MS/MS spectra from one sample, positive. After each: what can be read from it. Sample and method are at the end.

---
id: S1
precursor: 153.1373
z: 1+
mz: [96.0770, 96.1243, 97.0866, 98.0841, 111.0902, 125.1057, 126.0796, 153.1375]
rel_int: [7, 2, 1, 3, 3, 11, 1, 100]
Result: Ion formula C9H17N2+; adduct and structure open. Class: Azepanes. It comes off at 11.3 min.

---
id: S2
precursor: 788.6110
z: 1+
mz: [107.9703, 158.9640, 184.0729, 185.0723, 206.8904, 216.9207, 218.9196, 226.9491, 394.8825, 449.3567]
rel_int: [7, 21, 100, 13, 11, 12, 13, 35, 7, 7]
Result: phosphatidylcholine; PC 36:1; C44H86NO8P; [M+H]+. Sum composition; the individual chains are not resolved. It comes off at 9.1 min.

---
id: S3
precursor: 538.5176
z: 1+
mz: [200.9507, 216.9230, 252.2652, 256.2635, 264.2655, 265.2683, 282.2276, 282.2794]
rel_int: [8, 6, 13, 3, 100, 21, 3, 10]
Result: Head-group and chain ions give ceramide: Cer 18:1;O2/16:0, C34H67NO3, [M+H]+. It comes off at 9.4 min.

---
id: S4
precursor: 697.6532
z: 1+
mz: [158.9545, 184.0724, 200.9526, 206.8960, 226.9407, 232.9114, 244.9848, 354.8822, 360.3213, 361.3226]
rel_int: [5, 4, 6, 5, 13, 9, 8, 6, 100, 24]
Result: Ion formula C44H86N2NaO2+; adduct and structure open. Another ion of the same compound would help confirm this. It comes off at 8.3 min.

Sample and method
Source given for the study: animalia
Mass spectrometer: maXis
Preparation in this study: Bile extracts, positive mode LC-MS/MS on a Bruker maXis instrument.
Material: bile
Method: positive mode LC-MS/MS, maXis
Title: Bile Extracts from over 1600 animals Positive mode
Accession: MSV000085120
